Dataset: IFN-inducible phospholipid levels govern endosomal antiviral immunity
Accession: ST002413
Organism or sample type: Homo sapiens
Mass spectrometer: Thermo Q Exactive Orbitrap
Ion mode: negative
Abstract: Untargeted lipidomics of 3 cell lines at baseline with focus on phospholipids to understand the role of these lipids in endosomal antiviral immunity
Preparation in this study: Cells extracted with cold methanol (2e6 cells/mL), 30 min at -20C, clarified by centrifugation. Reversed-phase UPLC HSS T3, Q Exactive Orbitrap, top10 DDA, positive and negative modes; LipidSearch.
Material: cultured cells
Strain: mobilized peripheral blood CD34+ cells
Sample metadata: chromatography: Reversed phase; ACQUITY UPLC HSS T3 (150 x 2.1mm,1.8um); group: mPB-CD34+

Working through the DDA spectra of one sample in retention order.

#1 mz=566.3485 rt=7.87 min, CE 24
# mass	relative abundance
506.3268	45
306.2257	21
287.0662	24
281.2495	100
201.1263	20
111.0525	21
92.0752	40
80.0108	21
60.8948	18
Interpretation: LPC 18:1, C26H52NO7P, [M+HCOO]-; lysophosphatidylcholine by its class-specific fragments.
Fragment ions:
281.2495 = C18H33O2-
306.2257 = C22H28N-
506.3268 = C25H49NO7P- (loss of C2H4O2)

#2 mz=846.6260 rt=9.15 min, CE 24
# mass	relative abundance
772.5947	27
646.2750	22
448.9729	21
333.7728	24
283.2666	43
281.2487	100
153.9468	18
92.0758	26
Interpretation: Level 3: PC 18:0_18:1 | C44H86NO8P | [M+CH3COO]-. Chain lengths come from the fragments; sn-positions and double-bond positions are open.
Fragment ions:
281.2487 = C18H33O2-
283.2666 = C18H35O2-

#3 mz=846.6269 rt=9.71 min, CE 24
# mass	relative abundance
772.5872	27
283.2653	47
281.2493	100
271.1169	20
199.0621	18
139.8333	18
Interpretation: Head-group and chain ions give phosphatidylcholine: PC 18:0_18:1, C44H86NO8P, [M+CH3COO]-.
Fragment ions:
199.0621 = C9H11O5-
271.1169 = C13H19O6-
281.2493 = C18H33O2-
283.2653 = C18H35O2-
772.5872 = C43H83NO8P- (loss of C3H6O2)

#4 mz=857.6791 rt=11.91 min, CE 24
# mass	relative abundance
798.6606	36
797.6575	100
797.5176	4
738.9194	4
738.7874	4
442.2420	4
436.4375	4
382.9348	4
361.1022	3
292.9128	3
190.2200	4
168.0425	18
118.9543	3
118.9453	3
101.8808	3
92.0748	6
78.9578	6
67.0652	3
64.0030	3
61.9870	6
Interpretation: [M+HCOO]- of SM 42:2;O2, C47H93N2O6P (rule-based lipid annotation). Sum composition; the individual chains are not resolved.
Fragment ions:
78.9578 = O3P-
168.0425 = C4H11NO4P-
797.6575 = C46H90N2O6P- (loss of C2H4O2)

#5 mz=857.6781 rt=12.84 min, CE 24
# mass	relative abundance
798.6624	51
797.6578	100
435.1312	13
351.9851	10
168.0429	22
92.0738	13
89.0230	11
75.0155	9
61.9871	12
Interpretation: Level 3: SM 42:2;O2 | C47H93N2O6P | [M+HCOO]-.
Fragment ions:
168.0429 = C4H11NO4P-
797.6578 = C46H90N2O6P- (loss of C2H4O2)

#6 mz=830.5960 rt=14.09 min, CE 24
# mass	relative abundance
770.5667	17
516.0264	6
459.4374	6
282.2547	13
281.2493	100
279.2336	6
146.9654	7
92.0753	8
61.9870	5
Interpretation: phosphatidylcholine; PC 18:1_18:1; C44H84NO8P; [M+HCOO]-. Double-bond positions are not determined.
Fragment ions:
279.2336 = C18H31O2-
281.2493 = C18H33O2-
770.5667 = C43H81NO8P- (loss of C2H4O2)
